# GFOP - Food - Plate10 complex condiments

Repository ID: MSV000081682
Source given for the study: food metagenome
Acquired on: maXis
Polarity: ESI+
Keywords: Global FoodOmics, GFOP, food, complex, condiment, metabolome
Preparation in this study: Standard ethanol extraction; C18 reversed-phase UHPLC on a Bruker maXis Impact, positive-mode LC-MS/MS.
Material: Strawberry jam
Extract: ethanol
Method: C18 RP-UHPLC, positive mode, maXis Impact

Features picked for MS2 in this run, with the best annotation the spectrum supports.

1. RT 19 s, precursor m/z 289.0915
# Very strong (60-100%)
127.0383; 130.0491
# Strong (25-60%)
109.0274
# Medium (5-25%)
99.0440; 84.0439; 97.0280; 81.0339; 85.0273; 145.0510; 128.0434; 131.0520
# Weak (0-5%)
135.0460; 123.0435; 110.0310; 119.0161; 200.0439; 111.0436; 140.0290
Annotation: Ion formula C12H17O8+; adduct and structure open. Confidence 1.00.
Peaks: 127.0383 = C6H7O3+; 109.0274 = C6H5O2+; 99.0440 = C5H7O2+; 97.0280 = C5H5O2+; 85.0273 = C4H5O2+; 81.0339 = C5H5O+

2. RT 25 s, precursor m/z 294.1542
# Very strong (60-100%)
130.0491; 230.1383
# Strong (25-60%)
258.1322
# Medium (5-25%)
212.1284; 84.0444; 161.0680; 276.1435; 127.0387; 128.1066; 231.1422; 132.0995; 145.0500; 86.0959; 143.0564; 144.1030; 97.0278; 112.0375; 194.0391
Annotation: C12H24NO7+; most likely C12H23NO7 as [M+H]+. No structure assigned. Confidence 0.99.
Peaks: 276.1435 = C12H22NO6+ (H2O lost); 258.1322 = C12H20NO5+ (2 H2O lost); 230.1383 = C11H20NO4+ (CH2O2 + H2O lost); 212.1284 = C11H18NO3+ (CH6O4 lost); 145.0500 = C6H9O4+; 130.0491 = C5H8NO3+; 128.1066 = C7H14NO+; 127.0387 = C6H7O3+; 97.0278 = C5H5O2+; 86.0959 = C5H12N+; 84.0444 = C4H6NO+
Structure candidates for C12H23NO7 [M+H]+, most likely first: CC(C)CC(NC(C=O)C(O)C(O)C(O)CO)C(=O)O 9%; CCC(C)C(NC(C=O)C(O)C(O)C(O)CO)C(=O)O (in silico) 4%; none of these 87%

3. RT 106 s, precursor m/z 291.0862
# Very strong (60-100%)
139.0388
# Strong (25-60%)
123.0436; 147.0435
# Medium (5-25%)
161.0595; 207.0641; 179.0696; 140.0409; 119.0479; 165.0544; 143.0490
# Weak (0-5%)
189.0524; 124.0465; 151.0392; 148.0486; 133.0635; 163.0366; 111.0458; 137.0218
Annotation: epicatechin, C15H14O6, [M+H]+, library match (level 2). SMILES Oc1cc(O)c2c(c1)OC(c1ccc(O)c(O)c1)C(O)C2. Compound class: Phenylpropanoids and polyketides / Flavonoids.
Peaks: 207.0641 = C11H11O4+ (C4H4O2 lost); 179.0696 = C10H11O3+; 165.0544 = C9H9O3+; 161.0595 = C10H9O2+; 151.0392 = C8H7O3+; 147.0435 = C9H7O2+; 143.0490 = C10H7O+; 139.0388 = C7H7O3+; 133.0635 = C9H9O+; 123.0436 = C7H7O2+; 119.0479 = C8H7O+

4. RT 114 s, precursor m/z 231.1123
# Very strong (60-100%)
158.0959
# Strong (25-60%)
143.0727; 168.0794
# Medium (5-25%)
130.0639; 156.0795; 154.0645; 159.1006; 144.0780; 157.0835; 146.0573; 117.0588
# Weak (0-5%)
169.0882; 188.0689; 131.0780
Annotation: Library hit: Tetrahydroharman-3-carboxylic acid; C13H14N2O2; [M+H]+; CC1NC(C(=O)O)Cc2c1[nH]c1ccccc21. (Alkaloids and derivatives > Harmala alkaloids).
Peaks: 168.0794 = C12H10N+ (CH5NO2 lost); 158.0959 = C11H12N+ (C2H3NO2 lost); 156.0795 = C11H10N+ (C2H5NO2 lost); 154.0645 = C11H8N+ (C2H7NO2 lost); 143.0727 = C10H9N+•; 130.0639 = C9H8N+ indolylmethyl (quinolinium)

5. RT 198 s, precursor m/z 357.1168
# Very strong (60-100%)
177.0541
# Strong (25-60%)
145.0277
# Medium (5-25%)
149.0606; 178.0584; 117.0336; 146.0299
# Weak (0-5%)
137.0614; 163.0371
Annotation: C16H21O9+; most likely C16H20O9 as [M+H]+. No structure assigned. Class: Cinnamic acids and derivatives. Confidence 0.99.
Peaks: 177.0541 = C10H9O3+; 145.0277 = C9H5O2+; 117.0336 = C8H5O+
Structure candidates for C16H20O9 [M+H]+, most likely first: Feruloyl Hexoside, COc1cc(C=CC(=O)OC2OC(CO)C(O)C(O)C2O)ccc1O 20%; HY-N2723, COc1cc(C=CC(=O)OCC2OC(O)C(O)C(O)C2O)ccc1O 8%; none of these 72%

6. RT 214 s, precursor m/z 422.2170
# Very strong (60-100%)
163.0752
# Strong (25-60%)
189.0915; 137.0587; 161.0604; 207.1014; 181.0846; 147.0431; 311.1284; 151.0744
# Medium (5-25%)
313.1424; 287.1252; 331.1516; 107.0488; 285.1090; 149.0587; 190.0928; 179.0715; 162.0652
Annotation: C22H32NO7+; most likely C22H28O7 as [M+NH4]+. No structure assigned. Confidence 0.98.
Peaks: 331.1516 = C19H23O5+ (C3H9NO2 lost); 313.1424 = C19H21O4+; 207.1014 = C12H15O3+; 181.0846 = C10H13O3+; 163.0752 = C10H11O2+; 151.0744 = C9H11O2+; 149.0587 = C9H9O2+; 147.0431 = C9H7O2+; 137.0587 = C8H9O2+; 107.0488 = C7H7O+

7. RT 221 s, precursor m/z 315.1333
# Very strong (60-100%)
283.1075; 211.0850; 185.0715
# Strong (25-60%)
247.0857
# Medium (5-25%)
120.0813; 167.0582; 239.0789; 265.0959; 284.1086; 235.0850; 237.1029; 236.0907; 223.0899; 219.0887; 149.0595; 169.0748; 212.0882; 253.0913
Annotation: C17H19N2O4+; most likely C17H18N2O4 as [M+H]+. No structure assigned. Class: Harmala alkaloids. Confidence 0.99.
Peaks: 283.1075 = C16H15N2O3+ (CH4O lost); 265.0959 = C16H13N2O2+ (CH6O2 lost); 247.0857 = C16H11N2O+ (CH8O3 lost); 236.0907 = C12H14NO4+ (C5H5N lost); 235.0850 = C15H11N2O+ (C2H8O3 lost); 211.0850 = C13H11N2O+; 169.0748 = C11H9N2+; 149.0595 = C9H9O2+; 120.0813 = C8H10N+
Structure candidates for C17H18N2O4 [M+H]+, most likely first: COC(CC(=O)c1nccc2c1[nH]c1ccccc12)C(O)CO (in silico) 13%; none of these 87%

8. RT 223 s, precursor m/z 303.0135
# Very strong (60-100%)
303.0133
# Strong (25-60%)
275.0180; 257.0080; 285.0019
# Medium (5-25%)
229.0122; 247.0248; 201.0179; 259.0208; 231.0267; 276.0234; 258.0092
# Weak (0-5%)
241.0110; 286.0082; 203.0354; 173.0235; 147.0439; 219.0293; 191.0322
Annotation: Neutral formula C14H6O8 ([M+H]+); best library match Ellagic acid, SMILES O=c1oc2c(O)c(O)cc3c(=O)oc4c(O)c(O)cc1c4c23. Class: Phenylpropanoids and polyketides > Tannins.
Peaks: 303.0133 = C14H7O8+ precursor; 275.0180 = C13H7O7+ (CO lost)

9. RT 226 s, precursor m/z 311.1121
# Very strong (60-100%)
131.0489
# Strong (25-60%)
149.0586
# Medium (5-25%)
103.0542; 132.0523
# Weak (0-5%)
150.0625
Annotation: C15H19O7+; most likely C15H18O7 as [M+H]+. No structure assigned. Confidence 0.98.
Peaks: 149.0586 = C9H9O2+; 131.0489 = C9H7O+; 103.0542 = C8H7+
Structure candidates for C15H18O7 [M+H]+, most likely first: 1-O-trans-cinnamoyl-beta-D-glucopyranose, O=C(C=Cc1ccccc1)OC1OC(CO)C(O)C(O)C1O 27%; t-Cinnamoyl glucose, O=C(C=Cc1ccccc1)OCC1OC(O)C(O)C(O)C1O 5%; none of these 68%

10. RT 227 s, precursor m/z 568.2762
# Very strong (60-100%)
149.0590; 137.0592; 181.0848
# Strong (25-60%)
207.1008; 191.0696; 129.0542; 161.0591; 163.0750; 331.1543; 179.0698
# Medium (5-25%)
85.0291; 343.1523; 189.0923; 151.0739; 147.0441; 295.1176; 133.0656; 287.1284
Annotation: C28H42NO11+; most likely C28H38O11 as [M+NH4]+. No structure assigned. Confidence 0.96.
Peaks: 343.1523 = C20H23O5+; 331.1543 = C19H23O5+; 295.1176 = C15H19O6+; 287.1284 = C20H17NO+•; 207.1008 = C12H15O3+; 191.0696 = C11H11O3+; 181.0848 = C10H13O3+; 179.0698 = C10H11O3+; 163.0750 = C10H11O2+; 161.0591 = C10H9O2+; 151.0739 = C9H11O2+; 149.0590 = C9H9O2+; 147.0441 = C9H7O2+; 137.0592 = C8H9O2+; 129.0542 = C6H9O3+; 85.0291 = C4H5O2+

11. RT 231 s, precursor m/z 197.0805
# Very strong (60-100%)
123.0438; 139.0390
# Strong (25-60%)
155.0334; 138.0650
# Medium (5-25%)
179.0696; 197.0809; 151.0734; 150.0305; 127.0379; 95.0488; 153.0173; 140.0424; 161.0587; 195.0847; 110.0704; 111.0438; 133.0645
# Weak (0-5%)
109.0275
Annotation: Ion formula C10H13O4+; adduct and structure open. Class: Organooxygen compounds. Confidence 1.00.
Peaks: 197.0809 = C10H13O4+ precursor; 179.0696 = C10H11O3+ (H2O lost); 161.0587 = C10H9O2+ (2 H2O lost); 155.0334 = C7H7O4+ (C3H6 lost); 153.0173 = C7H5O4+ (C3H8 lost); 150.0305 = C8H6O3+•; 139.0390 = C7H7O3+ (C3H6O lost); 133.0645 = C9H9O+ (CH2O2 + H2O lost); 127.0379 = C6H7O3+ (C4H6O lost); 123.0438 = C7H7O2+ (C3H6O2 lost); 111.0438 = C6H7O2+ (C4H6O2 lost); 109.0275 = C6H5O2+ (C4H8O2 lost); 95.0488 = C6H7O+

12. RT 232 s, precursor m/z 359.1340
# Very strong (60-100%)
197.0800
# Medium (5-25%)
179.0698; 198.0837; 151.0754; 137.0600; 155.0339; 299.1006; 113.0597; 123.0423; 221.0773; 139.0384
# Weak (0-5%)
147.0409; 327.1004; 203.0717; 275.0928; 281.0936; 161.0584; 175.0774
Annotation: C16H23O9+; most likely C16H22O9 as [M+H]+. No structure assigned. Class: Organooxygen compounds. Confidence 0.96.
Peaks: 197.0800 = C10H13O4+; 179.0698 = C10H11O3+; 155.0339 = C7H7O4+; 151.0754 = C9H11O2+; 139.0384 = C7H7O3+; 137.0600 = C8H9O2+; 113.0597 = C6H9O2+

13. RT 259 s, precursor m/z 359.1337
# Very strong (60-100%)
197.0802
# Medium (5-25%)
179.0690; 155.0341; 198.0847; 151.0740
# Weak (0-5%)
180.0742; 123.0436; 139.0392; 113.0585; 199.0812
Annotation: C16H23O9+; most likely C16H22O9 as [M+H]+. No structure assigned. Class: Organooxygen compounds. Confidence 0.99.
Peaks: 197.0802 = C10H13O4+; 179.0690 = C10H11O3+; 155.0341 = C7H7O4+; 151.0740 = C9H11O2+

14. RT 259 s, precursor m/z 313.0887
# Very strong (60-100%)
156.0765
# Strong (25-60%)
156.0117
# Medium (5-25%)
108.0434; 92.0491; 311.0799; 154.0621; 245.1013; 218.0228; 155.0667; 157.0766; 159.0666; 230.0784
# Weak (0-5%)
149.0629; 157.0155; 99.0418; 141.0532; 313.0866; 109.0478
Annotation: No confident match or formula.

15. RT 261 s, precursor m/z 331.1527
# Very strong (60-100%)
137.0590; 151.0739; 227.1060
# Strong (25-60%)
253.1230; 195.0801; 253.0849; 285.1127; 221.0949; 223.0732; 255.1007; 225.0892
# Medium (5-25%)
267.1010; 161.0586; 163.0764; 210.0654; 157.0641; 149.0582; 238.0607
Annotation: C19H23O5+; most likely C19H22O5 as [M+H]+. No structure assigned. Confidence 0.98.
Peaks: 267.1010 = C17H15O3+ (C2H8O2 lost); 255.1007 = C16H15O3+ (C3H8O2 lost); 253.0849 = C16H13O3+ (C3H10O2 lost); 227.1060 = C15H15O2+; 221.0949 = C16H13O+; 195.0801 = C14H11O+; 161.0586 = C10H9O2+; 157.0641 = C11H9O+; 137.0590 = C8H9O2+

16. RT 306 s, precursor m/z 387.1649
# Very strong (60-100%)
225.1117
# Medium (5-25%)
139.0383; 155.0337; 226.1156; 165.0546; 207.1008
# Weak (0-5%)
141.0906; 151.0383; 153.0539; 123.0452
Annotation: C18H27O9+; most likely C18H26O9 as [M+H]+. No structure assigned. Class: Organooxygen compounds. Confidence 0.98.
Peaks: 225.1117 = C12H17O4+; 207.1008 = C12H15O3+; 165.0546 = C9H9O3+; 155.0337 = C7H7O4+; 141.0906 = C8H13O2+; 139.0383 = C7H7O3+

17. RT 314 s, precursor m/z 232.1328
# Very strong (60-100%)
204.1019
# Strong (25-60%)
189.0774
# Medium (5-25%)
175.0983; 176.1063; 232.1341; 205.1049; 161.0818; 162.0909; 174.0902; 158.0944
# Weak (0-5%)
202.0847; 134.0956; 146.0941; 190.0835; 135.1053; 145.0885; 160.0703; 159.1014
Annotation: C14H18NO2+; most likely C14H17NO2 as [M+H]+. No structure assigned. Confidence 0.71.
Peaks: 232.1341 = C14H18NO2+ precursor; 204.1019 = C12H14NO2+ (C2H4 lost); 202.0847 = C12H12NO2+ (C2H6 lost); 189.0774 = C11H11NO2+•; 176.1063 = C11H14NO+ (C3H4O lost); 175.0983 = C11H13NO+•; 174.0902 = C11H12NO+ (C3H6O lost); 162.0909 = C10H12NO+ (C4H6O lost); 134.0956 = C9H12N+ (C5H6O2 lost)
Structure candidates for C14H17NO2 [M+H]+, most likely first: 6-ethoxy-2,2,4-trimethylquinolin-8-one, CCOC1=CC(=O)C2=NC(C)(C)C=C(C)C2=C1 17%; none of these 83%

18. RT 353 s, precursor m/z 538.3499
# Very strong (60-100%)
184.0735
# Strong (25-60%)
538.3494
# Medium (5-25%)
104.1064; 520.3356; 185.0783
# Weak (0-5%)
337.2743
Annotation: C26H53NO8P+; most likely C26H52NO8P as [M+H]+. No structure assigned. Class: Glycerophospholipids. Confidence 0.98.
Peaks: 538.3494 = C26H53NO8P+ precursor; 184.0735 = C5H15NO4P+; 104.1064 = C5H14NO+

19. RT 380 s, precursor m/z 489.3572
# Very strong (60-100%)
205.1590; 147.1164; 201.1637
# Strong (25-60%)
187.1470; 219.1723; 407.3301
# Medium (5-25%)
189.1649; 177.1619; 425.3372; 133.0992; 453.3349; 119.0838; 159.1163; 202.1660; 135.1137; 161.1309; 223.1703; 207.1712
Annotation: Putatively euscaphic acid (C30H48O5, [M+H]+): CC1CCC2(C(=O)O)CCC3(C)C(=CCC4C5(C)CC(O)C(O)C(C)(C)C5CCC43C)C2C1(C)O. Compound class: Prenol lipids.
Peaks: 407.3301 = C29H43O+ (CH6O4 lost); 205.1590 = C14H21O+; 201.1637 = C15H21+; 187.1470 = C14H19+; 159.1163 = C12H15+; 147.1164 = C11H15+

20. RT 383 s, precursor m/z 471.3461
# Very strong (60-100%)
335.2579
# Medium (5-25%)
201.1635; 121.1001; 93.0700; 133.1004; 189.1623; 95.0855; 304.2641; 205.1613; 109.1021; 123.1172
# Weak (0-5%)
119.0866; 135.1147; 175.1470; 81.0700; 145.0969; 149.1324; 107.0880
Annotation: Ion formula C30H47O4+; adduct and structure open. Confidence 0.99.
Peaks: 335.2579 = C21H35O3+; 201.1635 = C15H21+; 189.1623 = C14H21+; 175.1470 = C13H19+; 133.1004 = C10H13+; 123.1172 = C9H15+; 121.1001 = C9H13+; 95.0855 = C7H11+; 93.0700 = C7H9+; 81.0700 = C6H9+

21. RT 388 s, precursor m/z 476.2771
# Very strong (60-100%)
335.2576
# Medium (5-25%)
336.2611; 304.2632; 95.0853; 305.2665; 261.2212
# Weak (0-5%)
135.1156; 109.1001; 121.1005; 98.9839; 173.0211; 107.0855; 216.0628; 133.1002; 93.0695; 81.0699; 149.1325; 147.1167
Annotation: lysophosphatidylethanolamine; LPE 18:3; C23H42NO7P; [M+H]+.
Peaks: 335.2576 = C21H35O3+; 304.2632 = C20H34NO+; 261.2212 = C18H29O+; 135.1156 = C10H15+; 121.1005 = C9H13+; 109.1001 = C8H13+; 95.0853 = C7H11+

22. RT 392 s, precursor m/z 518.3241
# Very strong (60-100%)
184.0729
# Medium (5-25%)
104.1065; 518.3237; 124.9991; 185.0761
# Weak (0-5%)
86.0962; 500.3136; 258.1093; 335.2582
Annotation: Level 3: LPC 18:3 | C26H48NO7P | [M+H]+.
Peaks: 518.3237 = C26H49NO7P+ precursor; 500.3136 = C26H47NO6P+ (H2O lost); 184.0729 = C5H15NO4P+; 124.9991 = C2H6O4P+; 104.1065 = C5H14NO+; 86.0962 = C5H12N+

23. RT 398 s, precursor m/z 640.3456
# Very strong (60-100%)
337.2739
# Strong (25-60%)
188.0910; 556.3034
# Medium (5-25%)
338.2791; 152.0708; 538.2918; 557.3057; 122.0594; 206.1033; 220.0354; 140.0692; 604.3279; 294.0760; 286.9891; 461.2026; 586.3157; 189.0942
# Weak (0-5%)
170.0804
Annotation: C29H55NO12P+; most likely C29H54NO12P as [M+H]+. No structure assigned. Class: Glycerophospholipids. Confidence 0.98.
Peaks: 556.3034 = C28H47NO8P+ (CH8O4 lost); 538.2918 = C28H45NO7P+; 337.2739 = C21H37O3+; 294.0760 = C17H12NO4+; 220.0354 = C7H11NO5P+; 188.0910 = C8H14NO4+; 170.0804 = C8H12NO3+; 152.0708 = C8H10NO2+; 140.0692 = C7H10NO2+; 122.0594 = C7H8NO+
Structure candidates for C29H54NO12P [M+H]+, most likely first: CCCCCC=CCC=CCCCCCCCC(=O)OCC(O)COP(=O)(O)OCCNCC1(O)OCC(O)C(O)C1O 44%; CCCCCC=CCC=CCCCCCCCC(=O)OC(CO)COP(=O)(O)OCCNCC1(O)OCC(O)C(O)C1O 27%; Hexosyl LPE 18:2, CCCCCC=CCC=CCCCCCCCC(=O)OC(CO)COP(=O)(O)OCCNC1OC(CO)C(O)C(O)C1O 6%; none of these 23%

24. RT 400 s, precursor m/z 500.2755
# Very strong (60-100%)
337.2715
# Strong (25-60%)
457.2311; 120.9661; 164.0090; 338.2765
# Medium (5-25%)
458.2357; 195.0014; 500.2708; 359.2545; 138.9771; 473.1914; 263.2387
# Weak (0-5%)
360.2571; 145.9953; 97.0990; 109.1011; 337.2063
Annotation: [M+Na]+ of LPE 18:2, C23H44NO7P. Confidence 0.92.
Peaks: 500.2708 = C23H44NNaO7P+ precursor; 457.2311 = C21H39NaO7P+ (C2H5N lost); 359.2545 = C21H36NaO3+; 195.0014 = C3H9NaO6P+; 109.1011 = C8H13+

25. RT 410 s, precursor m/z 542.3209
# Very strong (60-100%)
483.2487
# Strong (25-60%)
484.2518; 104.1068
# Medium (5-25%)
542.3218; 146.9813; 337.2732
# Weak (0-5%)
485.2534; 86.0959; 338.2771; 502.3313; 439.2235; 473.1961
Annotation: C26H50NNaO7P+; most likely C26H50NO7P as [M+Na]+. No structure assigned. Class: Glycerophospholipids. Confidence 0.99.
Peaks: 483.2487 = C23H41NaO7P+ (C3H9N lost); 337.2732 = C21H37O3+; 146.9813 = C2H5NaO4P+; 104.1068 = C5H14NO+

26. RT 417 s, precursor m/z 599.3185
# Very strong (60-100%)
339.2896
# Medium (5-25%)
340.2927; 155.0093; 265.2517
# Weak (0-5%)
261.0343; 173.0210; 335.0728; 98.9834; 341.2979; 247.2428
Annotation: C27H52O12P+; most likely C27H51O12P as [M+H]+. No structure assigned. Class: Glycerophospholipids. Confidence 0.99.
Peaks: 339.2896 = C21H39O3+; 265.2517 = C18H33O+; 155.0093 = C3H8O5P+

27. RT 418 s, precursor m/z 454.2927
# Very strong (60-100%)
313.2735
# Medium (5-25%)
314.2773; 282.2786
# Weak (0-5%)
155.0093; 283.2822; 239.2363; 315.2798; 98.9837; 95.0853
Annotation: Fragments are those of a lysophosphatidylethanolamine. Mass fits LPE 16:0, C21H44NO7P, as [M+H]+.
Peaks: 313.2735 = C19H37O3+; 282.2786 = C18H36NO+

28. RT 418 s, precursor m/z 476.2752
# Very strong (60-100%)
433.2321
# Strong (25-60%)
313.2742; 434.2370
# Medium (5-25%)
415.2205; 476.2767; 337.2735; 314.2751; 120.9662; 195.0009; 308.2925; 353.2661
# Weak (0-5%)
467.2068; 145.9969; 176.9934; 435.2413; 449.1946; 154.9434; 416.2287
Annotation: Tentative: LPE 16:0 (C21H44NO7P, [M+Na]+). Class: lysophosphatidylethanolamine.
Peaks: 476.2767 = C21H44NNaO7P+ precursor; 433.2321 = C19H39NaO7P+ (C2H5N lost); 415.2205 = C19H37NaO6P+ (C2H7NO lost); 353.2661 = C19H38NaO4+; 313.2742 = C19H37O3+; 145.9969 = C2H6NNaO3P+

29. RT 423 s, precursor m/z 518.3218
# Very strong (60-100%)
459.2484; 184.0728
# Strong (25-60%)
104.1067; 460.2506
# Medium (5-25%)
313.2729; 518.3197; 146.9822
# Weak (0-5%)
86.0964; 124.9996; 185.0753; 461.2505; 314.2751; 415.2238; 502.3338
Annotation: Ion formula C24H50NNaO7P+; adduct and structure open. Class: Glycerophospholipids. Confidence 1.00.
Peaks: 518.3197 = C24H50NNaO7P+ precursor; 459.2484 = C21H41NaO7P+ (C3H9N lost); 313.2729 = C19H37O3+; 146.9822 = C2H5NaO4P+; 104.1067 = C5H14NO+; 86.0964 = C5H12N+
